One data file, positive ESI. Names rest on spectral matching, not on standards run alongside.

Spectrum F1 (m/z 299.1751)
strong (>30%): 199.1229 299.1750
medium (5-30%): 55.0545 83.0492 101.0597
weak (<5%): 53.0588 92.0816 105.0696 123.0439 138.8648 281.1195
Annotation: Formula only (level 4): ion C18H23N2O2+; adduct uncertain. tR 10.5 min.
Peak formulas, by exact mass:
55.0545 = C4H7+
83.0492 = C5H7O+
101.0597 = C5H9O2+
123.0439 = C7H7O2+
199.1229 = C13H15N2+
299.1750 = C18H23N2O2+ precursor

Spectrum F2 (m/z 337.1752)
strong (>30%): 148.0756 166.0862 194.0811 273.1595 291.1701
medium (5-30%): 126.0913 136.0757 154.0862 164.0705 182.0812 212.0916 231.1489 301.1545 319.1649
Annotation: C17H25N2O5+; most likely C17H24N2O5 as [M+H]+. No structure assigned. tR 10.5 min.
Peak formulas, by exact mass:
126.0913 = C7H12NO+
136.0757 = C8H10NO+
148.0756 = C9H10NO+
154.0862 = C8H12NO2+
164.0705 = C9H10NO2+
166.0862 = C9H12NO2+
182.0812 = C9H12NO3+
194.0811 = C10H12NO3+
212.0916 = C10H14NO4+
231.1489 = C14H19N2O+
273.1595 = C16H21N2O2+ (CH2O2 + H2O lost)
291.1701 = C16H23N2O3+ (CH2O2 lost)
301.1545 = C17H21N2O3+ (2 H2O lost)
319.1649 = C17H23N2O4+ (H2O lost)

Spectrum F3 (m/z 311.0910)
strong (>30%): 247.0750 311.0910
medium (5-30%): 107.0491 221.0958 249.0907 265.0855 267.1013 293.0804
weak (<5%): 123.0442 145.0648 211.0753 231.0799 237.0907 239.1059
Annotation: The ion is C18H15O5+. tR 10.5 min.
Peak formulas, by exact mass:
107.0491 = C7H7O+
145.0648 = C10H9O+
211.0753 = C14H11O2+
221.0958 = C16H13O+ (C2H2O4 lost)
237.0907 = C16H13O2+ (C2H2O3 lost)
247.0750 = C17H11O2+ (CH2O2 + H2O lost)
249.0907 = C17H13O2+ (CH2O3 lost)
265.0855 = C17H13O3+ (CH2O2 lost)
267.1013 = C17H15O3+ (CO2 lost)
293.0804 = C18H13O4+ (H2O lost)
311.0910 = C18H15O5+ precursor

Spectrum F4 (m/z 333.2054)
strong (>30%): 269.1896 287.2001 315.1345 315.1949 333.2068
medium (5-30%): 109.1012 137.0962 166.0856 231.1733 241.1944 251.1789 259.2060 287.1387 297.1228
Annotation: C20H29O4+; most likely C20H28O4 as [M+H]+. No structure assigned. tR 10.5 min.
Peak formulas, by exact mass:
109.1012 = C8H13+
137.0962 = C9H13O+
231.1733 = C16H23O+
241.1944 = C18H25+ (C2H4O4 lost)
251.1789 = C19H23+ (CH6O4 lost)
259.2060 = C18H27O+ (C2H2O3 lost)
269.1896 = C19H25O+ (CH2O2 + H2O lost)
287.2001 = C19H27O2+ (CH2O2 lost)
315.1949 = C20H27O3+ (H2O lost)
333.2068 = C20H29O4+ precursor
Possible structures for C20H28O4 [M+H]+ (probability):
Marrubiin, CC1CC2OC(=O)C3(C)CCCC(C)(C23)C1(O)CCc1ccoc1, p=0.39
CC12CCC3C(CC1=O)(C2)C(=O)CC1C(C)(C(=O)O)CCCC13C, p=0.11
C=C1C(=O)C23CCC4C(C)(C(=O)O)CCCC4(C)C2CCC1(O)C3, p=0.06
C=C1C2CC(=O)C3C4(C)CCCC(C)(C(=O)O)C4CCC3(C2)C1O, p=0.03
not listed, p=0.41

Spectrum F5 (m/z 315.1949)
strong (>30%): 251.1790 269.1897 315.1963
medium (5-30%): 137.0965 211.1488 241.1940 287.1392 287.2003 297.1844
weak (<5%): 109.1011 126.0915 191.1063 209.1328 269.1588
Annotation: The ion is C20H27O3+. Possibly an in-source product of F4. tR 10.6 min.
Peak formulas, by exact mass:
109.1011 = C8H13+
137.0965 = C9H13O+
209.1328 = C16H17+
211.1488 = C16H19+
241.1940 = C18H25+ (C2H2O3 lost)
251.1790 = C19H23+ (CH2O2 + H2O lost)
269.1897 = C19H25O+ (CH2O2 lost)
287.2003 = C19H27O2+ (CO lost)
297.1844 = C20H25O2+ (H2O lost)
315.1963 = C20H27O3+ precursor

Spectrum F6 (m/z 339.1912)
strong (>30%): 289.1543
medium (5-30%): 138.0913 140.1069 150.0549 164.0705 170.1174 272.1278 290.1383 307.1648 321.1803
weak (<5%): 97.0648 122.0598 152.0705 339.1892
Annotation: Best ion formula, uncertain: C17H27N2O5+. tR 10.6 min.
Peak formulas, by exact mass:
97.0648 = C6H9O+
138.0913 = C8H12NO+
140.1069 = C8H14NO+
150.0549 = C8H8NO2+
152.0705 = C8H10NO2+
164.0705 = C9H10NO2+
170.1174 = C9H16NO2+
272.1278 = C16H18NO3+ (CH9NO2 lost)
289.1543 = C16H21N2O3+ (CH6O2 lost)
290.1383 = C16H20NO4+ (CH7NO lost)
307.1648 = C16H23N2O4+ (CH4O lost)
321.1803 = C17H25N2O4+ (H2O lost)
339.1892 = C17H27N2O5+ precursor

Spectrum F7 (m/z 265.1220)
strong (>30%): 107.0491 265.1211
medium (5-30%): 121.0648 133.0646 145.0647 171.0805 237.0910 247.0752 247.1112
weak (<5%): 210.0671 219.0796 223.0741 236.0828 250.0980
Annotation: The ion is C18H17O2+. tR 10.6 min.
Peak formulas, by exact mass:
107.0491 = C7H7O+
121.0648 = C8H9O+
133.0646 = C9H9O+
145.0647 = C10H9O+
171.0805 = C12H11O+ (C6H6O lost)
219.0796 = C16H11O+ (C2H6O lost)
237.0910 = C16H13O2+ (C2H4 lost)
247.1112 = C18H15O+ (H2O lost)
265.1211 = C18H17O2+ precursor

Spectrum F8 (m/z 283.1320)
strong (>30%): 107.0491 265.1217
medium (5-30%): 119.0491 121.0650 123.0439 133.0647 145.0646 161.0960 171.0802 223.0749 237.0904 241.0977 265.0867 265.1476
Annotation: C18H19O3+; most likely C18H18O3 as [M+H]+. No structure assigned. tR 10.6 min.
Peak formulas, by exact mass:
107.0491 = C7H7O+
119.0491 = C8H7O+
121.0650 = C8H9O+
123.0439 = C7H7O2+
133.0647 = C9H9O+
145.0646 = C10H9O+
161.0960 = C11H13O+
171.0802 = C12H11O+
223.0749 = C15H11O2+ (C3H8O lost)
237.0904 = C16H13O2+ (C2H6O lost)
265.1217 = C18H17O2+ (H2O lost)
Possible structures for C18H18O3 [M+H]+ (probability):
Oc1ccc(C2Cc3ccc(O)cc3C3COCC23)cc1, p=0.06
Oc1ccc(C2Oc3ccc(O)cc3C3CCCC32)cc1, p=0.05
not listed, p=0.89

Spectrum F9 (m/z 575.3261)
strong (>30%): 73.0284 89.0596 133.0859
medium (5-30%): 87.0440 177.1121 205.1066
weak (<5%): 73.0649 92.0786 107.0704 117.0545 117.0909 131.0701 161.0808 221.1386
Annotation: The ion is C25H51O14+. tR 10.6 min.
Peak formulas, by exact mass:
73.0284 = C3H5O2+
87.0440 = C4H7O2+
89.0596 = C4H9O2+
117.0545 = C5H9O3+
133.0859 = C6H13O3+
177.1121 = C8H17O4+
205.1066 = C9H17O5+

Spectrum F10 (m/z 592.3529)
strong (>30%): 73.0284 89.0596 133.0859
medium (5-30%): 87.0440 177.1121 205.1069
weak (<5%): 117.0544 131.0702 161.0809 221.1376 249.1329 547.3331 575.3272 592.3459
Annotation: C25H54NO14+; most likely C25H50O14 as [M+NH4]+. No structure assigned. Likely class: Carboxylic acids and derivatives. tR 10.6 min.
Peak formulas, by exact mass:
73.0284 = C3H5O2+
87.0440 = C4H7O2+
89.0596 = C4H9O2+
117.0544 = C5H9O3+
133.0859 = C6H13O3+
161.0809 = C7H13O4+
177.1121 = C8H17O4+
205.1069 = C9H17O5+
547.3331 = C24H51O13+ (CH3NO lost)
Possible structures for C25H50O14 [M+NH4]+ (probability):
O=COCCOCCOCCOCCOCCOCCOCCOCCOCCOCCOCCOCCO (in silico), p=0.19
COC(=O)COCCOCCOCCOCCOCCOCCOCCOCCOCCOCCOCCO, p=0.05
O=C(O)CCOCCOCCOCCOCCOCCOCCOCCOCCOCCOCCOCCO, p=0.04
not listed, p=0.72

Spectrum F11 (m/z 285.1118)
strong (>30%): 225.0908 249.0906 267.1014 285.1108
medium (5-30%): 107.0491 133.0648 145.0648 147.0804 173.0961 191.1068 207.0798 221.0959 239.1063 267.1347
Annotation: C17H17O4+; most likely C17H16O4 as [M+H]+. No structure assigned. tR 10.6 min.
Peak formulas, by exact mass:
107.0491 = C7H7O+
133.0648 = C9H9O+
145.0648 = C10H9O+
147.0804 = C10H11O+
173.0961 = C12H13O+
207.0798 = C15H11O+ (C2H6O3 lost)
221.0959 = C16H13O+ (CH2O2 + H2O lost)
225.0908 = C15H13O2+ (C2H4O2 lost)
239.1063 = C16H15O2+ (CH2O2 lost)
249.0906 = C17H13O2+ (2 H2O lost)
267.1014 = C17H15O3+ (H2O lost)
285.1108 = C17H17O4+ precursor

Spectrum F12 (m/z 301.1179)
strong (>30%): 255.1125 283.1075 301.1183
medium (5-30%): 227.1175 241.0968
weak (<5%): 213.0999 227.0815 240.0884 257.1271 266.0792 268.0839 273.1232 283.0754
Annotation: C16H17N2O4+; most likely C16H16N2O4 as [M+H]+. No structure assigned. tR 10.6 min.
Peak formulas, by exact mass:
227.1175 = C14H15N2O+ (C2H2O3 lost)
241.0968 = C14H13N2O2+ (C2H4O2 lost)
255.1125 = C15H15N2O2+ (CH2O2 lost)
283.1075 = C16H15N2O3+ (H2O lost)
301.1183 = C16H17N2O4+ precursor
Possible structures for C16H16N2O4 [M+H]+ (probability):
C=CC1=C(C)C(=CC2=C(C)C(=CCC(=O)O)C(=O)N2)NC1=O (in silico), p=0.05
C=CC1=C(C)C(=O)NC1=CC1=C(C)C(=CCC(=O)O)C(=O)N1 (in silico), p=0.05
not listed, p=0.90

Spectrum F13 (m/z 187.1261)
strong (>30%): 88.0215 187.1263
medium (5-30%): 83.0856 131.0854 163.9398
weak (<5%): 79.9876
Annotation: C9H19N2S+; most likely C9H18N2S as [M+H]+. No structure assigned. tR 10.6 min.
Peak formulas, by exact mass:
83.0856 = C6H11+
88.0215 = C3H6NS+ (C6H13N lost)
187.1263 = C9H19N2S+ precursor
Possible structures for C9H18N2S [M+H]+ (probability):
N,4-diethyl-4-methyl-1,3-thiazinan-2-imine, CCN=C1NC(C)(CC)CCS1, p=0.04
3-(2-methylpropyl)-2,3,6,7-tetrahydro-1,4-thiazepin-5-amine, CC(C)CC1CSCCC(N)=N1, p=0.04
CSCC(N)=NC1CCCCC1 (in silico), p=0.03
not listed, p=0.89

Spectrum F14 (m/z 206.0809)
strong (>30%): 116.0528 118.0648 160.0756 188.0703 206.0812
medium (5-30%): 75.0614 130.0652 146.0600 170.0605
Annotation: Neutral formula C11H11NO3 ([M+H]+); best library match Indolelactic acid, SMILES OC(Cc1c[nH]c2ccccc12)C(=O)O. tR 10.6 min.
Peak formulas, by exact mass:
118.0648 = C8H8N+ (piece *c1c[nH]c2ccccc12)
130.0652 = C9H8N+ indolylmethyl (quinolinium)
146.0600 = C9H8NO+ (C2H4O2 lost)
160.0756 = C10H10NO+ (CH2O2 lost)
170.0605 = C11H8NO+ (2 H2O lost)
188.0703 = C11H10NO2+ (H2O lost)
206.0812 = C11H12NO3+ precursor

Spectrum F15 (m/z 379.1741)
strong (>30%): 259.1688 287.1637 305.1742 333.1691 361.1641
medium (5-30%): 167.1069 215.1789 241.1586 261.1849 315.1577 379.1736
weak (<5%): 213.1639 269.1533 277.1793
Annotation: C20H27O7+; most likely C20H26O7 as [M+H]+. No structure assigned. tR 10.6 min.
Peak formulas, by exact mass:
167.1069 = C10H15O2+
215.1789 = C16H23+
241.1586 = C17H21O+
259.1688 = C17H23O2+
261.1849 = C17H25O2+
269.1533 = C18H21O2+
287.1637 = C18H23O3+ (C2H4O4 lost)
305.1742 = C18H25O4+ (C2H2O3 lost)
333.1691 = C19H25O5+ (CH2O2 lost)
361.1641 = C20H25O6+ (H2O lost)
379.1736 = C20H27O7+ precursor
Possible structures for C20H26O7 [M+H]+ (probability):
gibberellin A17, C=C1CC23CC1(O)CCC2C1(C(=O)O)CCCC(C)(C(=O)O)C1C3C(=O)O, p=0.08
Viburspiran, CCCCCC1C2C(=O)OC(=O)C23CCC12C(=O)OC(=O)C2CC(C)C3O, p=0.08
not listed, p=0.84

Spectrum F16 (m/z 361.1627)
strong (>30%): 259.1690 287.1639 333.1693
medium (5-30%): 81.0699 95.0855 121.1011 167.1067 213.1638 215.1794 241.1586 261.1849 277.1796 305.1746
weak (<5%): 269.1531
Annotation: The ion is C20H25O6+. tR 10.6 min.
Peak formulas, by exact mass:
81.0699 = C6H9+
95.0855 = C7H11+
121.1011 = C9H13+
167.1067 = C10H15O2+
213.1638 = C16H21+
215.1794 = C16H23+
241.1586 = C17H21O+
259.1690 = C17H23O2+
261.1849 = C17H25O2+ (C3O4 lost)
269.1531 = C18H21O2+ (C2H4O4 lost)
277.1796 = C17H25O3+ (C3O3 lost)
287.1639 = C18H23O3+ (C2H2O3 lost)
305.1746 = C18H25O4+ (C2O2 lost)
333.1693 = C19H25O5+ (CO lost)

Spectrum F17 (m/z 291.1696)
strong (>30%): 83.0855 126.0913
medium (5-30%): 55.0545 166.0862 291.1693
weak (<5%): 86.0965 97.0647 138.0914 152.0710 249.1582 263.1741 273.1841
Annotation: Best ion formula, uncertain: C16H23N2O3+. tR 10.7 min.
Peak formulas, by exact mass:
55.0545 = C4H7+
83.0855 = C6H11+
126.0913 = C7H12NO+
166.0862 = C9H12NO2+
291.1693 = C16H23N2O3+ precursor

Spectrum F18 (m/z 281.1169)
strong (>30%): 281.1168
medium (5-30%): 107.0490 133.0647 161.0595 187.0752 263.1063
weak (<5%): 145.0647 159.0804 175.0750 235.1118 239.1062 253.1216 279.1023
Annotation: The ion is C18H17O3+. tR 10.7 min.
Peak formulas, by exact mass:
107.0490 = C7H7O+
133.0647 = C9H9O+
145.0647 = C10H9O+
159.0804 = C11H11O+
161.0595 = C10H9O2+
187.0752 = C12H11O2+ (C6H6O lost)
235.1118 = C17H15O+ (CH2O2 lost)
239.1062 = C16H15O2+ (C2H2O lost)
263.1063 = C18H15O2+ (H2O lost)
281.1168 = C18H17O3+ precursor

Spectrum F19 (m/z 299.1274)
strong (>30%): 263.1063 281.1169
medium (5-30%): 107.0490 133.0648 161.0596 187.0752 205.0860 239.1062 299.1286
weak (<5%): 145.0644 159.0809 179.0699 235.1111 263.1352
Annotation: [M+H]+, C18H18O4, C1(=O)OCC(Cc2cccc(O)c2)C1Cc1cccc(O)c1, Enterolactone [level 2]. tR 10.7 min.
Peak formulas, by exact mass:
107.0490 = C7H7O+ (piece *Cc1cccc(O)c1)
133.0648 = C9H9O+
145.0644 = C10H9O+
159.0809 = C11H11O+
161.0596 = C10H9O2+
179.0699 = C10H11O3+
187.0752 = C12H11O2+
205.0860 = C12H13O3+ (C6H6O lost)
235.1111 = C17H15O+ (CH2O2 + H2O lost)
239.1062 = C16H15O2+ (C2H4O2 lost)
263.1063 = C18H15O2+ (2 H2O lost)
281.1169 = C18H17O3+ (H2O lost)
299.1286 = C18H19O4+ precursor

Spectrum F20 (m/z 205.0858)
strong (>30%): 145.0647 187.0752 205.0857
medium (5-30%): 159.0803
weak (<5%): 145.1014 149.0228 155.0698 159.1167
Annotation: The ion is C12H13O3+. tR 10.7 min.
Peak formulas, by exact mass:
145.0647 = C10H9O+ (C2H4O2 lost)
159.0803 = C11H11O+ (CH2O2 lost)
187.0752 = C12H11O2+ (H2O lost)
205.0857 = C12H13O3+ precursor

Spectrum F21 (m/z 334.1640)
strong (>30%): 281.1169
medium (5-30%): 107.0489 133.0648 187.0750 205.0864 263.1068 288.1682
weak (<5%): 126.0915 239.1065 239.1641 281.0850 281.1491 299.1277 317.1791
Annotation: C18H24NO5+; most likely C18H20O5 as [M+NH4]+. No structure assigned. tR 10.7 min.
Peak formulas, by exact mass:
107.0489 = C7H7O+
133.0648 = C9H9O+
187.0750 = C12H11O2+
205.0864 = C12H13O3+
263.1068 = C18H15O2+ (H9NO3 lost)
281.1169 = C18H17O3+ (2 H2O + NH3 lost)

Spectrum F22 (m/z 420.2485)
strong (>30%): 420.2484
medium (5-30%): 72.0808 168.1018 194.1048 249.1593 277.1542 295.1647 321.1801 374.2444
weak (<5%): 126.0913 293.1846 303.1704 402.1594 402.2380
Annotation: The ion is C22H34N3O5+. tR 10.7 min.
Peak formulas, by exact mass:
72.0808 = C4H10N+
126.0913 = C7H12NO+
168.1018 = C9H14NO2+
194.1048 = C10H14N2O2+•
249.1593 = C14H21N2O2+
277.1542 = C15H21N2O3+
295.1647 = C15H23N2O4+
303.1704 = C17H23N2O3+
321.1801 = C17H25N2O4+ (C5H9NO lost)
374.2444 = C21H32N3O3+ (CH2O2 lost)
402.2380 = C22H32N3O4+ (H2O lost)
420.2484 = C22H34N3O5+ precursor

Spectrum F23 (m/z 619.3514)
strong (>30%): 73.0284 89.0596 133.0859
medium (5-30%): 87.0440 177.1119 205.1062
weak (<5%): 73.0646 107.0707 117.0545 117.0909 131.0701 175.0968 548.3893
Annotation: The ion is C27H55O15+. tR 10.7 min.
Peak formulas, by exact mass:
73.0284 = C3H5O2+
87.0440 = C4H7O2+
89.0596 = C4H9O2+
133.0859 = C6H13O3+
177.1119 = C8H17O4+
205.1062 = C9H17O5+

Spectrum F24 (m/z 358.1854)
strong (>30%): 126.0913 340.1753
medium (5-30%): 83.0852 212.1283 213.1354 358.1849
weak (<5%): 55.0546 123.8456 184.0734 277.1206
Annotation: Best ion formula, uncertain: C17H28NO7+. Another ion of the same compound would help confirm this. tR 10.9 min.
Peak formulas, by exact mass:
55.0546 = C4H7+
83.0852 = C6H11+
126.0913 = C7H12NO+
212.1283 = C11H18NO3+
340.1753 = C17H26NO6+ (H2O lost)
358.1849 = C17H28NO7+ precursor

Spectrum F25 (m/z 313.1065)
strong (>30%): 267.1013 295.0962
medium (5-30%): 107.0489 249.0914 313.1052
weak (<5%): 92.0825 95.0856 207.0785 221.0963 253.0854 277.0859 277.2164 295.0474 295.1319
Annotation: C18H17O5+; most likely C18H16O5 as [M+H]+. No structure assigned. tR 10.9 min.
Peak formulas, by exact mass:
107.0489 = C7H7O+
249.0914 = C17H13O2+ (CH2O2 + H2O lost)
267.1013 = C17H15O3+ (CH2O2 lost)
295.0962 = C18H15O4+ (H2O lost)
313.1052 = C18H17O5+ precursor

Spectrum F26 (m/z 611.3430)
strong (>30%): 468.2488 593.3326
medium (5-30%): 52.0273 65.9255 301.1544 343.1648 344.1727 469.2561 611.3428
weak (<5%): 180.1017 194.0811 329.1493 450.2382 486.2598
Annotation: C33H47N4O7+; most likely C33H46N4O7 as [M+H]+. No structure assigned. tR 10.9 min.
Peak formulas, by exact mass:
301.1544 = C17H21N2O3+
343.1648 = C19H23N2O4+
344.1727 = C19H24N2O4+•
468.2488 = C26H34N3O5+
593.3326 = C33H45N4O6+ (H2O lost)
611.3428 = C33H47N4O7+ precursor
Possible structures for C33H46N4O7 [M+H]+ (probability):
CCC1C(C=C2NC(Cc3[nH]c(CC4NC(=O)C(C(C)O)=C4C)c(C)c3CCC(=O)O)=C(CCC(=O)O)C2C)NC(=O)C1C, p=0.05
CC=C1C(O)NC(Cc2[nH]c(C=c3[nH]c(=C(O)C4NC(=O)C(C)C4CC)c(C)c3CCC(=O)O)c(CCC(=O)O)c2C)C1C, p=0.05
not listed, p=0.90

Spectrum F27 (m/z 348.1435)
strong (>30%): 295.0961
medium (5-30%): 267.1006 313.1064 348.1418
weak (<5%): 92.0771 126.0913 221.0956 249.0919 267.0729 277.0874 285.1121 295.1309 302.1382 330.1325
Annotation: C18H22NO6+; most likely C18H18O6 as [M+NH4]+. No structure assigned. tR 11.0 min.
Peak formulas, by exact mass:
267.1006 = C17H15O3+ (CH7NO3 lost)
295.0961 = C18H15O4+ (2 H2O + NH3 lost)
313.1064 = C18H17O5+ (H2O + NH3 lost)
348.1418 = C18H22NO6+ precursor

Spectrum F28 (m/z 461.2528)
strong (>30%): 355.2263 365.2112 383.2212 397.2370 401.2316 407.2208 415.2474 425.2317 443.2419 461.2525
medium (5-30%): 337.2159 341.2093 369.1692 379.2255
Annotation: The ion is C26H37O7+. tR 11.0 min.
Peak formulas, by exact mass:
337.2159 = C23H29O2+
355.2263 = C23H31O3+
365.2112 = C24H29O3+ (C2H8O4 lost)
379.2255 = C25H31O3+ (CH6O4 lost)
383.2212 = C24H31O4+ (C2H6O3 lost)
397.2370 = C25H33O4+ (CH2O2 + H2O lost)
401.2316 = C24H33O5+ (C2H4O2 lost)
407.2208 = C26H31O4+ (3 H2O lost)
415.2474 = C25H35O5+ (CH2O2 lost)
425.2317 = C26H33O5+ (2 H2O lost)
443.2419 = C26H35O6+ (H2O lost)
461.2525 = C26H37O7+ precursor

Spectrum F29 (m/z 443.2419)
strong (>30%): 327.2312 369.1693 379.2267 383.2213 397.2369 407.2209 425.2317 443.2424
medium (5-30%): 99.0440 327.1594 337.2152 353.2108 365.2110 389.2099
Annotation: The ion is C26H35O6+. Co-elutes with F28, which gives this ion as a fragment: possibly formed in the source. tR 11.0 min.
Peak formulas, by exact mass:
99.0440 = C5H7O2+
327.1594 = C20H23O4+
327.2312 = C22H31O2+
337.2152 = C23H29O2+
353.2108 = C23H29O3+ (C3H6O3 lost)
365.2110 = C24H29O3+ (C2H6O3 lost)
369.1693 = C22H25O5+ (C4H10O lost)
379.2267 = C25H31O3+ (CH2O2 + H2O lost)
383.2213 = C24H31O4+ (C2H4O2 lost)
389.2099 = C26H29O3+ (3 H2O lost)
397.2369 = C25H33O4+ (CH2O2 lost)
407.2209 = C26H31O4+ (2 H2O lost)
425.2317 = C26H33O5+ (H2O lost)
443.2424 = C26H35O6+ precursor

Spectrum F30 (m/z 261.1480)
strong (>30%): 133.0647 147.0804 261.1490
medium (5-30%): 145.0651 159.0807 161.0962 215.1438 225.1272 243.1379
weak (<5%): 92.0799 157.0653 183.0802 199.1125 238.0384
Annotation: The ion is C16H21O3+. tR 11.0 min.
Peak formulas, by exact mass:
133.0647 = C9H9O+
145.0651 = C10H9O+
147.0804 = C10H11O+
159.0807 = C11H11O+
161.0962 = C11H13O+
215.1438 = C15H19O+ (CH2O2 lost)
225.1272 = C16H17O+ (2 H2O lost)
243.1379 = C16H19O2+ (H2O lost)
261.1490 = C16H21O3+ precursor

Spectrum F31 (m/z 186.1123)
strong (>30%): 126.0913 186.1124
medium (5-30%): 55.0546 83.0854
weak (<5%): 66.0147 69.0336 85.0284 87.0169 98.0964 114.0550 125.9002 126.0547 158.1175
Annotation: The ion is C9H16NO3+. tR 11.0 min.
Peak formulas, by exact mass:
55.0546 = C4H7+
83.0854 = C6H11+
126.0913 = C7H12NO+ (C2H4O2 lost)
158.1175 = C8H16NO2+ (CO lost)
186.1124 = C9H16NO3+ precursor

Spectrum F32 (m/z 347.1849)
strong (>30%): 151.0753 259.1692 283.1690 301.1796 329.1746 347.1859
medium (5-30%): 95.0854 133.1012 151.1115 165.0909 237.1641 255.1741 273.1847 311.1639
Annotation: The ion is C20H27O5+. tR 11.0 min.
Peak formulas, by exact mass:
95.0854 = C7H11+
133.1012 = C10H13+
151.0753 = C9H11O2+
151.1115 = C10H15O+
165.0909 = C10H13O2+
237.1641 = C18H21+
255.1741 = C18H23O+ (C2H4O4 lost)
259.1692 = C17H23O2+ (C3H4O3 lost)
273.1847 = C18H25O2+ (C2H2O3 lost)
283.1690 = C19H23O2+ (CH2O2 + H2O lost)
301.1796 = C19H25O3+ (CH2O2 lost)
311.1639 = C20H23O3+ (2 H2O lost)
329.1746 = C20H25O4+ (H2O lost)
347.1859 = C20H27O5+ precursor

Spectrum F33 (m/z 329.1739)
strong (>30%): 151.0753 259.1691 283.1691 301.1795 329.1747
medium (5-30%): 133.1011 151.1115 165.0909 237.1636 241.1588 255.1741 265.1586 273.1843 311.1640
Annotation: The ion is C20H25O4+. tR 11.0 min.
Peak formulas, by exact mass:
133.1011 = C10H13+
151.0753 = C9H11O2+
151.1115 = C10H15O+
165.0909 = C10H13O2+
237.1636 = C18H21+ (C2H4O4 lost)
241.1588 = C17H21O+ (C3H4O3 lost)
255.1741 = C18H23O+ (C2H2O3 lost)
259.1691 = C17H23O2+ (C3H2O2 lost)
265.1586 = C19H21O+ (CH2O2 + H2O lost)
273.1843 = C18H25O2+ (C2O2 lost)
283.1691 = C19H23O2+ (CH2O2 lost)
301.1795 = C19H25O3+ (CO lost)
311.1640 = C20H23O3+ (H2O lost)
329.1747 = C20H25O4+ precursor

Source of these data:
Organism or sample type: Homo sapiens
Preparation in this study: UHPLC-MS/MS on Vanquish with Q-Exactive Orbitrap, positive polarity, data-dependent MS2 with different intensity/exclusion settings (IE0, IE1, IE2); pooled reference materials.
Extract: lyophilized
Method: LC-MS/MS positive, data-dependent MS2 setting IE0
Material: stool
Treatment: vegan diet
Title: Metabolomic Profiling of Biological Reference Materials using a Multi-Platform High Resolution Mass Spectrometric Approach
